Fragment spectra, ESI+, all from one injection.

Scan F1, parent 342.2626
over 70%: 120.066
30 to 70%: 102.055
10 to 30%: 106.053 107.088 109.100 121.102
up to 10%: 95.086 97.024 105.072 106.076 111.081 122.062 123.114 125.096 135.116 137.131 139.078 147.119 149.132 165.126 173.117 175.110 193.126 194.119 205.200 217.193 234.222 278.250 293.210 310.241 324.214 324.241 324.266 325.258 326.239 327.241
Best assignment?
Ion formula C19H36NO4+; adduct and structure open. Class: Carboxylic acids and derivatives. (p = 1.00). Elutes at 285 s.
Peaks:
- m/z 293.210 C18H29O3+ (CH7NO lost)
- m/z 278.250 C18H32NO+ (CH2O2 + H2O lost)
- m/z 173.117 C9H17O3+ (C10H19NO lost)
- m/z 149.132 C11H17+ (C8H19NO4 lost)
- m/z 147.119 C11H15+ (C8H21NO4 lost)
- m/z 135.116 C10H15+
- m/z 121.102 C9H13+
- m/z 120.066 C4H10NO3+
- m/z 111.081 C7H11O+
- m/z 102.055 C4H8NO2+
- m/z 95.086 C7H11+

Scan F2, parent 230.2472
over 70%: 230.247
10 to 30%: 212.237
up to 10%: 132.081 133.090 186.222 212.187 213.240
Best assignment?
Ion formula C14H32NO+; adduct and structure open. (p = 0.96). Elutes at 294 s.
Structure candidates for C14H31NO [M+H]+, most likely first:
- 12-(dimethylamino)dodecan-6-ol, CCCCCC(O)CCCCCCN(C)C, p=0.10
- 12-(dimethylamino)dodecan-2-ol, CC(O)CCCCCCCCCCN(C)C, p=0.08
- other, p=0.82
Peaks:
- m/z 230.247 C14H32NO+ precursor
- m/z 212.237 C14H30N+ (H2O lost)
- m/z 186.222 C12H28N+ (C2H4O lost)

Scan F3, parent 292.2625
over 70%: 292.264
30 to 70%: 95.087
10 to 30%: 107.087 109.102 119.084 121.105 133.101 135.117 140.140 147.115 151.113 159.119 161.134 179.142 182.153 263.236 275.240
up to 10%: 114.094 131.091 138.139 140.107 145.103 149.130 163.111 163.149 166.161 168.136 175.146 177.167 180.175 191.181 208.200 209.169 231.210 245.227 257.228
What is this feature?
Ion formula C19H34NO+; adduct and structure open. (p = 0.91). Elutes at 342 s.
Peaks:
- m/z 292.264 C19H34NO+ precursor
- m/z 275.240 C19H31O+ (NH3 lost)
- m/z 263.236 C18H31O+ (CH3N lost)
- m/z 257.228 C19H29+ (H2O + NH3 lost)
- m/z 245.227 C18H29+ (CH5NO lost)
- m/z 231.210 C17H27+ (C2H7NO lost)
- m/z 191.181 C14H23+ (C5H11NO lost)
- m/z 182.153 C11H20NO+ (C8H14 lost)
- m/z 180.175 C12H22N+ (C7H12O lost)
- m/z 179.142 C12H19O+ (C7H15N lost)
- m/z 166.161 C11H20N+ (C8H14O lost)
- m/z 163.149 C12H19+ (C7H15NO lost)
- m/z 163.111 C11H15O+ (C8H19N lost)
- m/z 161.134 C12H17+ (C7H17NO lost)
- m/z 151.113 C10H15O+ (C9H19N lost)
- m/z 145.103 C11H13+ (C8H21NO lost)
- m/z 140.107 C8H14NO+ (C11H20 lost)
- m/z 135.117 C10H15+ (C9H19NO lost)
- m/z 133.101 C10H13+ (C9H21NO lost)
- m/z 119.084 C9H11+ (C10H23NO lost)
- m/z 109.102 C8H13+ (C11H21NO lost)
- m/z 107.087 C8H11+ (C11H23NO lost)
- m/z 95.087 C7H11+ (C12H23NO lost)

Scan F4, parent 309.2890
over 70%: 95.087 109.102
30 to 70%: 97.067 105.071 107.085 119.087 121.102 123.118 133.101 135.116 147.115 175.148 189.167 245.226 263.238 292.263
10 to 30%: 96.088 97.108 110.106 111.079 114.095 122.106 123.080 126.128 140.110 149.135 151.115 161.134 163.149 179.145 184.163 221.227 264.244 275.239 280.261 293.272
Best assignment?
Tentative composition C19H37N2O+. Another ion of the same compound would help confirm this. (p = 0.87). Elutes at 342 s.
Peaks:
- m/z 292.263 C19H34NO+ (NH3 lost)
- m/z 263.238 C18H31O+ (CH6N2 lost)
- m/z 245.226 C18H29+ (CH8N2O lost)
- m/z 221.227 C16H29+ (C3H8N2O lost)
- m/z 179.145 C12H19O+ (C7H18N2 lost)
- m/z 163.149 C12H19+ (C7H18N2O lost)
- m/z 161.134 C12H17+ (C7H20N2O lost)
- m/z 135.116 C10H15+ (C9H22N2O lost)
- m/z 133.101 C10H13+ (C9H24N2O lost)
- m/z 126.128 C8H16N+ (C11H21NO lost)
- m/z 123.118 C9H15+ (C10H22N2O lost)
- m/z 123.080 C8H11O+ (C11H26N2 lost)
- m/z 121.102 C9H13+ (C10H24N2O lost)
- m/z 119.087 C9H11+ (C10H26N2O lost)
- m/z 111.079 C7H11O+ (C12H26N2 lost)
- m/z 109.102 C8H13+
- m/z 107.085 C8H11+
- m/z 105.071 C8H9+
- m/z 95.087 C7H11+

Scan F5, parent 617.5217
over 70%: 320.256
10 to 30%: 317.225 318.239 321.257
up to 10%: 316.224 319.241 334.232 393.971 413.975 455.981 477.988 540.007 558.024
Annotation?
Ion formula C36H70N2NaO4+; adduct and structure open. (p = 0.96). Elutes at 343 s.
Peaks:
- m/z 320.256 C18H35NNaO2+
- m/z 318.239 C18H33NNaO2+
- m/z 316.224 C18H31NNaO2+

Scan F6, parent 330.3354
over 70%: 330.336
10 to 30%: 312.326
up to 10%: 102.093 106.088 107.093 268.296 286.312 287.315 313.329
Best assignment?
Ion formula C20H44NO2+; adduct and structure open. Class: Fatty Acyls. (p = 1.00). Elutes at 364 s.
Peaks:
- m/z 330.336 C20H44NO2+ precursor
- m/z 312.326 C20H42NO+ (H2O lost)
- m/z 286.312 C18H40NO+ (C2H4O lost)

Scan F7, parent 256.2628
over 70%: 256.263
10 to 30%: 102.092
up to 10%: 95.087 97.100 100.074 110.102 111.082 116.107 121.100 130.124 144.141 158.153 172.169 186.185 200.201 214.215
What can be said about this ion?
Ion formula C16H34NO+; adduct and structure open. Class: Fatty Acyls. (p = 1.00). Elutes at 432 s.
Peaks:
- m/z 256.263 C16H34NO+ precursor
- m/z 214.215 C13H28NO+ (C3H6 lost)
- m/z 200.201 C12H26NO+ (C4H8 lost)
- m/z 186.185 C11H24NO+ (C5H10 lost)
- m/z 172.169 C10H22NO+ (C6H12 lost)
- m/z 130.124 C7H16NO+ (C9H18 lost)
- m/z 116.107 C6H14NO+ (C10H20 lost)
- m/z 111.082 C7H11O+ (C9H23N lost)
- m/z 102.092 C5H12NO+ (C11H22 lost)
- m/z 97.100 C7H13+ (C9H21NO lost)
- m/z 95.087 C7H11+ (C9H23NO lost)

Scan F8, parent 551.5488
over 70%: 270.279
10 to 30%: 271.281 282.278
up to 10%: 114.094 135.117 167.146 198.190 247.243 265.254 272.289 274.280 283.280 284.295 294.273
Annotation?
Ion formula C35H71N2O2+; adduct and structure open. (p = 0.99). Elutes at 446 s.
Peaks:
- m/z 282.278 C18H36NO+
- m/z 270.279 C17H36NO+
- m/z 265.254 C18H33O+

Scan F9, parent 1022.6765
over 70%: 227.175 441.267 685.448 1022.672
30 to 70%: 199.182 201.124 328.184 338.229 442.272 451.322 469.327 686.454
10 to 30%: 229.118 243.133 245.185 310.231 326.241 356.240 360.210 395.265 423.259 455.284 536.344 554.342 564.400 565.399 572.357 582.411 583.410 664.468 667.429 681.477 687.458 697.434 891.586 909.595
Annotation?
[M+H]+ of C52H91N7O13: Surfactin B, CC(C)CCCCCCCCC1CC(=O)NC(CCC(=O)O)C(=O)NC(CC(C)C)C(=O)NC(CC(C)C)C(=O)NC(C(C)C)C(=O)NC(CC(=O)O)C(=O)NC(CC(C)C)C(=O)NC(CC(C)C)C(=O)O1, or an isomer much like it. Class: Peptidomimetics. (p = 0.93). Elutes at 457 s.
Structure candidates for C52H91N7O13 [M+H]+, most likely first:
- Surfactin B, CC(C)CCCCCCCCC1CC(=O)NC(CCC(=O)O)C(=O)NC(CC(C)C)C(=O)NC(CC(C)C)C(=O)NC(C(C)C)C(=O)NC(CC(=O)O)C(=O)NC(CC(C)C)C(=O)NC(CC(C)C)C(=O)O1, p=0.20
- CCC(C)C1NC(=O)C(CC(C)C)NC(=O)C(CC(=O)O)NC(=O)C(C(C)C)NC(=O)C(CC(C)C)NC(=O)C(CC(C)C)NC(=O)C(CCC(=O)O)NC(=O)CC(CCCCCCCCC(C)C)OC1=O, p=0.14
- Surfactin, CCCCCCCCCCCC1CC(=O)NC(CCC(=O)O)C(=O)NC(CC(C)C)C(=O)NC(CC(C)C)C(=O)NC(C(C)C)C(=O)NC(CC(=O)O)C(=O)NC(CC(C)C)C(=O)NC(CC(C)C)C(=O)O1, p=0.06
- COC(=O)CC1NC(=O)C(C(C)C)NC(=O)C(CC(C)C)NC(=O)C(CC(C)C)NC(=O)C(CCC(=O)O)NC(=O)CC(CCCCCCCCC(C)C)OC(=O)C(C(C)C)NC(=O)C(CC(C)C)NC1=O, p=0.04
- CCC(C)CCCCCCCC1CC(=O)NC(CCC(=O)O)C(=O)NC(CC(C)C)C(=O)NC(CC(C)C)C(=O)NC(C(C)C)C(=O)NC(CC(=O)O)C(=O)NC(CC(C)C)C(=O)NC(CC(C)C)C(=O)O1, p=0.03
- other, p=0.53
Peaks:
- m/z 1022.672 C52H92N7O13+ precursor
- m/z 326.241 C12H32N5O5+
- m/z 310.231 C20H28N3+
- m/z 229.118 C10H17N2O4+
- m/z 201.124 C9H17N2O3+
- m/z 199.182 C11H23N2O+

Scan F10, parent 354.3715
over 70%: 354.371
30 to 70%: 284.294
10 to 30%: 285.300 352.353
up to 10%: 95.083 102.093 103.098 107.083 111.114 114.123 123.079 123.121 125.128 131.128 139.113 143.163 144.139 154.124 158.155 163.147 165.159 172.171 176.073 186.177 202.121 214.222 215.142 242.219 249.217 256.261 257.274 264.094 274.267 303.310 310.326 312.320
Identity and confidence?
Ion C23H48NO+, likely [M+H]+ of C23H47NO; structure open. (p = 0.94). Elutes at 522 s.
Structure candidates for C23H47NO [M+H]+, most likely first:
- amylamine-C18:0, CCCCCCCCCCCCCCCCCC(=O)NCCCCC, p=0.10
- N-(3-methylbutyl)octadecanamide, CCCCCCCCCCCCCCCCCC(=O)NCCC(C)C, p=0.08
- N-heptylhexadecanamide, CCCCCCCCCCCCCCCC(=O)NCCCCCCC, p=0.04
- other, p=0.78
Peaks:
- m/z 354.371 C23H48NO+ precursor
- m/z 284.294 C18H38NO+ (C5H10 lost)
- m/z 172.171 C10H22NO+ (C13H26 lost)
- m/z 158.155 C9H20NO+ (C14H28 lost)
- m/z 144.139 C8H18NO+

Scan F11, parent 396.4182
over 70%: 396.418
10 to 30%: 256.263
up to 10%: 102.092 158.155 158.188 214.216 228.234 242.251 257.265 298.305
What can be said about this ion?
Ion C26H54NO+, likely [M+H]+ of C26H53NO; structure open. Class: Fatty Acyls. (p = 0.97). Elutes at 562 s.
Structure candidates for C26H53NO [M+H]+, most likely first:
- N-decylhexadecanamide, CCCCCCCCCCCCCCCC(=O)NCCCCCCCCCC, p=0.48
- CCCCCCCCCCNC(=O)CCCCCCCCCCCCC(C)C (in silico), p=0.03
- other, p=0.49
Peaks:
- m/z 396.418 C26H54NO+ precursor
- m/z 256.263 C16H34NO+ (C10H20 lost)
- m/z 228.234 C14H30NO+ (C12H24 lost)
- m/z 102.092 C5H12NO+

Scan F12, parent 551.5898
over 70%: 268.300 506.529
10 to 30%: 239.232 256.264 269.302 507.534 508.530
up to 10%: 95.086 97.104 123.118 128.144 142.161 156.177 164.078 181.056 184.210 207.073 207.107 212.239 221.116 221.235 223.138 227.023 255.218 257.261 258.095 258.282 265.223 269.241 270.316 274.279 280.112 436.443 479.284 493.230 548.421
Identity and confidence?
Ion C36H75N2O+, likely [M+H]+ of C36H74N2O; structure open. (p = 0.90). Elutes at 695 s.
Structure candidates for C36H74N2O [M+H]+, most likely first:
- N-[18-(ethylamino)octadecyl]hexadecanamide, CCCCCCCCCCCCCCCC(=O)NCCCCCCCCCCCCCCCCCCNCC, p=0.10
- other, p=0.90
Peaks:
- m/z 506.529 C34H68NO+ (C2H7N lost)
- m/z 268.300 C18H38N+
- m/z 256.264 C16H34NO+
- m/z 123.118 C9H15+

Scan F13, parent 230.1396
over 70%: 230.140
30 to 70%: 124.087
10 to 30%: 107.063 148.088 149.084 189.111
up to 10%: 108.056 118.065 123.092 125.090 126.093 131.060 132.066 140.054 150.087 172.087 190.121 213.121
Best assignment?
Ion formula C12H16N5+; adduct and structure open. Class: Diazines. (p = 1.00). Elutes at 738 s.
Peaks:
- m/z 230.140 C12H16N5+ precursor
- m/z 172.087 C10H10N3+ (C2H6N2 lost)
- m/z 149.084 C7H9N4+ (C5H7N lost)
- m/z 148.088 C8H10N3+ (C4H6N2 lost)
- m/z 131.060 C8H7N2+ (C4H9N3 lost)
- m/z 124.087 C6H10N3+ (C6H6N2 lost)
- m/z 123.092 C7H11N2+ (C5H5N3 lost)
- m/z 118.065 C8H8N+ (C4H8N4 lost)
- m/z 108.056 C5H6N3+ (C7H10N2 lost)

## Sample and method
Organism or sample type: Bacillus subtilis
Mass spectrometer: maXis
Strain: EA-CB0015
Run type: standard
Data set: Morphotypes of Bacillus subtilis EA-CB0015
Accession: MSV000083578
